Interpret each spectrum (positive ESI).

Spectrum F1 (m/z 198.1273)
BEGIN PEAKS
(74.097; 19)
(91.054; 100) [C7H7+]
(100.076; 4)
(115.964; 16)
(133.974; 4)
(198.127; 13) [precursor]
END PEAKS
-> Ion formula C14H16N+; adduct and structure open. Likely class: Benzene and substituted derivatives. Confidence 1.00. tR 8.7 min.

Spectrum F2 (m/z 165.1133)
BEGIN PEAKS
(59.061; 6) [C2H7N2+]
(66.034; 3)
(83.060; 46) [C4H7N2+ loss of C4H6N2]
(84.044; 5)
(107.060; 33) [C6H7N2+ loss of C2H6N2]
(113.964; 3)
(115.964; 36)
(116.972; 11)
(123.091; 6) [C7H11N2+ loss of CH2N2]
(124.087; 100) [C6H10N3+ loss of C2H3N]
(125.071; 9)
(125.082; 21) [C5H9N4+ loss of C3H4]
(133.974; 10)
(142.967; 27)
(147.092; 3)
(148.087; 59) [C8H10N3+ loss of NH3]
(149.071; 6)
(149.082; 6) [C7H9N4+ loss of CH4]
(165.113; 82) [precursor]
END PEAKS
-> Ion formula C8H13N4+; adduct and structure open. Confidence 1.00. tR 8.8 min.

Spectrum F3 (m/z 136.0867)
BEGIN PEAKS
(54.034; 5) [C3H4N+ loss of C4H6N2]
(67.054; 1)
(68.050; 4) [C4H6N+ loss of C3H4N2]
(69.045; 1)
(94.065; 4) [C6H8N+ loss of CH2N2]
(94.900; 1)
(95.060; 14) [C5H7N2+ loss of C2H3N]
(96.055; 4) [C4H6N3+ loss of C3H4]
(96.068; 9)
(96.081; 2) [C6H10N+ loss of CN2]
(108.080; 1)
(109.076; 39) [C6H9N2+ loss of HCN]
(119.060; 4) [C7H7N2+ loss of NH3]
(120.055; 1)
(136.086; 100) [precursor]
END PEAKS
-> Ion formula C7H10N3+; adduct and structure open. Confidence 1.00. tR 9.1 min.

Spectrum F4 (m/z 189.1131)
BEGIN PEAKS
(77.080; 1)
(107.060; 3) [C6H7N2+ loss of C4H6N2]
(148.087; 20) [C8H10N3+ loss of C2H3N]
(149.024; 1)
(149.071; 2)
(162.103; 2) [C9H12N3+ loss of HCN]
(163.063; 2)
(172.087; 14) [C10H10N3+ loss of NH3]
(173.082; 2) [C9H9N4+ loss of CH4]
(189.114; 100) [precursor]
END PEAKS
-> Ion formula C10H13N4+; adduct and structure open. Confidence 1.00. tR 9.2 min.

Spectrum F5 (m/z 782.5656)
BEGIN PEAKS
(59.049; 8) [C3H7O+]
(86.096; 19) [C5H12N+]
(125.000; 3)
(146.982; 14) [C2H5NaO4P+]
(184.073; 100)
END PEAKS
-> Ion formula C42H82NNaO8P+; adduct and structure open. Likely class: Glycerophospholipids. Confidence 0.95. tR 9.3 min.

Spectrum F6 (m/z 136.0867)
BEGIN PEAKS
(95.060; 16) [C5H7N2+ loss of C2H3N]
(96.068; 6)
(109.076; 42) [C6H9N2+ loss of HCN]
(136.087; 100) [precursor]
END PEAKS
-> Ion formula C7H10N3+; adduct and structure open. Confidence 1.00. tR 10.4 min.

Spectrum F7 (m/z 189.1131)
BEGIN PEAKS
(50.998; 5)
(75.888; 5)
(94.944; 7)
(107.061; 8) [C6H7N2+ loss of C4H6N2]
(115.075; 5)
(148.087; 11) [C8H10N3+ loss of C2H3N]
(172.087; 9) [C10H10N3+ loss of NH3]
(189.114; 100) [precursor]
END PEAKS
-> Ion formula C10H13N4+; adduct and structure open. Confidence 0.96. tR 10.6 min.

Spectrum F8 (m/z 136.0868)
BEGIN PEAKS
(95.060; 13) [C5H7N2+ loss of C2H3N]
(96.068; 6)
(109.076; 46) [C6H9N2+ loss of HCN]
(119.060; 5) [C7H7N2+ loss of NH3]
(136.087; 100) [precursor]
END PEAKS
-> Ion formula C7H10N3+; adduct and structure open. Confidence 1.00. tR 10.9 min.

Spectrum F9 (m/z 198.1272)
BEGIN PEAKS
(59.004; 5)
(59.021; 5)
(74.097; 8)
(91.054; 100) [C7H7+]
(115.964; 19)
(198.127; 9) [precursor]
END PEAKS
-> Ion formula C14H16N+; adduct and structure open. Confidence 1.00. tR 11.1 min.

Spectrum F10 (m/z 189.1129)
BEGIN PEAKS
(127.827; 6)
(143.054; 6)
(148.086; 27) [C8H10N3+ loss of C2H3N]
(151.917; 6)
(166.028; 7)
(172.086; 15) [C10H10N3+ loss of NH3]
(189.114; 100) [precursor]
END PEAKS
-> Ion formula C10H13N4+; adduct and structure open. Confidence 0.95. tR 11.2 min.

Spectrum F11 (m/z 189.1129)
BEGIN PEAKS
(107.060; 13) [C6H7N2+ loss of C4H6N2]
(108.056; 2) [C5H6N3+ loss of C5H7N]
(121.076; 2) [C7H9N2+ loss of C3H4N2]
(131.060; 1) [C8H7N2+ loss of C2H6N2]
(147.091; 5) [C9H11N2+ loss of CH2N2]
(148.087; 20) [C8H10N3+ loss of C2H3N]
(149.071; 4)
(149.083; 4) [C7H9N4+ loss of C3H4]
(149.094; 1)
(162.103; 2) [C9H12N3+ loss of HCN]
(172.087; 27) [C10H10N3+ loss of NH3]
(173.081; 3) [C9H9N4+ loss of CH4]
(189.114; 100) [precursor]
END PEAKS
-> Ion formula C10H13N4+; adduct and structure open. Possibly formed in the source. Confidence 1.00. tR 11.7 min.

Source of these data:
Species: Mus musculus
Acquired on: Q Exactive
Preparation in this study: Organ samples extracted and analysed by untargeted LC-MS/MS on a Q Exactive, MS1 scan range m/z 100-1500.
Sex: female
Material: lung
Study: ABX 3D Mouse Plates 22-28
